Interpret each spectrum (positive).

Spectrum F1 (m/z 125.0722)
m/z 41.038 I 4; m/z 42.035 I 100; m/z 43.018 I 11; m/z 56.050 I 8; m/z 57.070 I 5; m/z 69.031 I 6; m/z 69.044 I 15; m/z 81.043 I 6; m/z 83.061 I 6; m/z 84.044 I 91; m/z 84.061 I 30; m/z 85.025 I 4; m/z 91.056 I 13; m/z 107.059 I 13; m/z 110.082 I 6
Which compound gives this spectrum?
Ion formula C6H9N2O+; adduct and structure open. Estimated probability 0.91.
Annotated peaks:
m/z 107.059 C6H7N2+ loss of H2O
m/z 84.044 C4H6NO+ loss of C2H3N
m/z 83.061 C4H7N2+ loss of C2H2O
m/z 69.044 C3H5N2+ loss of C3H4O
m/z 57.070 C4H9+ loss of C2N2O
m/z 56.050 C3H6N+ loss of C3H3NO
m/z 43.018 C2H3O+ loss of C4H6N2
m/z 42.035 C2H4N+ loss of C4H5NO

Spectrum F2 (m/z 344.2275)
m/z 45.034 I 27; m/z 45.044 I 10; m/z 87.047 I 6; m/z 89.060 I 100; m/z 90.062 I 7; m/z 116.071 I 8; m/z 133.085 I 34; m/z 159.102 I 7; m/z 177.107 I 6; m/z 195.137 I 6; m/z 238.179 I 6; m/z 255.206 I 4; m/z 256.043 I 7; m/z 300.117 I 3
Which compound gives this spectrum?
heptaethylene glycol, OCCOCCOCCOCCOCCOCCOCCO; C14H30O8, [M+NH4]+. No standard was run. Class: Organooxygen compounds. Estimated probability 0.94.
Annotated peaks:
m/z 195.137 C12H19O2+
m/z 159.102 C8H15O3+
m/z 133.085 C6H13O3+ (*CCOCCOCCO)
m/z 89.060 C4H9O2+ (*CCOCCO)
m/z 45.034 C2H5O+
Possible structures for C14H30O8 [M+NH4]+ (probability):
0.94 heptaethylene glycol, OCCOCCOCCOCCOCCOCCOCCO
0.06 not listed

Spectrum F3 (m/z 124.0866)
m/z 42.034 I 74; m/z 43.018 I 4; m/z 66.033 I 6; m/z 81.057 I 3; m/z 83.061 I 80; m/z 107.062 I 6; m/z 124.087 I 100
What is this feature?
Ion formula C6H10N3+; adduct and structure open. Estimated probability 1.00.
Annotated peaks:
m/z 124.087 C6H10N3+ (precursor)
m/z 83.061 C4H7N2+ loss of C2H3N
m/z 66.033 C4H4N+ loss of C2H6N2
m/z 42.034 C2H4N+ loss of C4H6N2

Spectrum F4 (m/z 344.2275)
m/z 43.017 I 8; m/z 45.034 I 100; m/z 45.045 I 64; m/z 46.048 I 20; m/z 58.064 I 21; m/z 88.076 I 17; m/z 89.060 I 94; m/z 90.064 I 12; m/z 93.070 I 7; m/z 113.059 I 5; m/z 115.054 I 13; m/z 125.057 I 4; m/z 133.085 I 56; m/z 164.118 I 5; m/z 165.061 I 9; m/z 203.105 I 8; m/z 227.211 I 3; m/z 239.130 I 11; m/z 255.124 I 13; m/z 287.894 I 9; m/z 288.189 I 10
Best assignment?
Ion formula C14H34NO8+; adduct and structure open. Class: Organooxygen compounds. Estimated probability 0.99.
Annotated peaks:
m/z 133.085 C6H13O3+
m/z 115.054 C9H7+
m/z 113.059 C6H9O2+
m/z 93.070 C7H9+
m/z 89.060 C4H9O2+
m/z 45.034 C2H5O+
m/z 43.017 C2H3O+

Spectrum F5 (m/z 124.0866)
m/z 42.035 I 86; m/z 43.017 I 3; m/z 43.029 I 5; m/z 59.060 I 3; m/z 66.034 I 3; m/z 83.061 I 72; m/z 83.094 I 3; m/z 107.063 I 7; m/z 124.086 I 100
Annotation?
Ion formula C6H10N3+; adduct and structure open. Estimated probability 0.98.
Annotated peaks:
m/z 124.086 C6H10N3+ (precursor)
m/z 83.061 C4H7N2+ loss of C2H3N
m/z 42.035 C2H4N+ loss of C4H6N2

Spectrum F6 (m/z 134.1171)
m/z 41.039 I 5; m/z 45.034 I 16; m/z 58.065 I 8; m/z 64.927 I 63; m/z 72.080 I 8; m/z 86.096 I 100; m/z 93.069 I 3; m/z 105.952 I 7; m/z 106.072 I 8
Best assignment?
Ion C6H16NO2+, likely [M+H]+ of C6H15NO2; structure open. Estimated probability 0.91.
Annotated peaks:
m/z 86.096 C5H12N+ loss of CH4O2
m/z 72.080 C4H10N+ loss of C2H6O2
m/z 58.065 C3H8N+ loss of C3H8O2
m/z 45.034 C2H5O+ loss of C4H11NO
m/z 41.039 C3H5+ loss of C3H11NO2

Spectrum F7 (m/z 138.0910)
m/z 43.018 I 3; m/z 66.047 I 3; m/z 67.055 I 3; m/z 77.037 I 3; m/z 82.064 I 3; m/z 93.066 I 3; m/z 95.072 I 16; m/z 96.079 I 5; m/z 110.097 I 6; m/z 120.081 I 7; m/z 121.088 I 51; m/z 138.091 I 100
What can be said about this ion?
Ion C8H12NO+, likely [M+H]+ of C8H11NO; structure open. Estimated probability 0.74.
Annotated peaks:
m/z 138.091 C8H12NO+ (precursor)
m/z 121.088 C8H11N+•
m/z 120.081 C8H10N+ loss of H2O
m/z 110.097 C7H12N+ loss of CO
m/z 96.079 C6H10N+ loss of C2H2O
m/z 82.064 C5H8N+ loss of C3H4O
m/z 67.055 C5H7+ loss of C3H5NO
m/z 43.018 C2H3O+ loss of C6H9N
Possible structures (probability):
0.25 2,4,6-Trimethylpyridine 1-oxide, Cc1cc(C)[n+]([O-])c(C)c1 as [M+H]+
0.13 1-hydroxy-2,4,5-trimethylpyridin-1-ium, Cc1cc(C)[n+](O)cc1C as [M]+
0.09 1-hydroxy-2,3,6-trimethylpyridin-1-ium, Cc1ccc(C)[n+](O)c1C as [M]+
0.07 1-hydroxy-2,3,4-trimethylpyridin-1-ium, Cc1cc[n+](O)c(C)c1C as [M]+
0.04 2,3,5-trimethyl-1-oxidopyridin-1-ium, Cc1cc(C)c(C)[n+]([O-])c1 as [M+H]+
0.42 not listed

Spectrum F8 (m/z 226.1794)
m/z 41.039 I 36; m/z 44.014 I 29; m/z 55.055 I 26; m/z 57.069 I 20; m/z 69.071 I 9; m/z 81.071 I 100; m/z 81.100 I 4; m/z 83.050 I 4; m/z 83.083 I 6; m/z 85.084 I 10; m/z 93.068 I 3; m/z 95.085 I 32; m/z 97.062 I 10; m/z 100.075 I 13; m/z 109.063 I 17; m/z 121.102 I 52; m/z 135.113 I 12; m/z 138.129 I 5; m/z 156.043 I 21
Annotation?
Ion formula C13H24NO2+; adduct and structure open. Estimated probability 0.95.
Annotated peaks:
m/z 138.129 C9H16N+ loss of C4H8O2
m/z 100.075 C5H10NO+
m/z 95.085 C7H11+
m/z 81.071 C6H9+
m/z 57.069 C4H9+
m/z 55.055 C4H7+
m/z 44.014 CH2NO+
m/z 41.039 C3H5+

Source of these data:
Species: Homo sapiens
Acquired on: 6545 Q-TOF LC/MS
Title: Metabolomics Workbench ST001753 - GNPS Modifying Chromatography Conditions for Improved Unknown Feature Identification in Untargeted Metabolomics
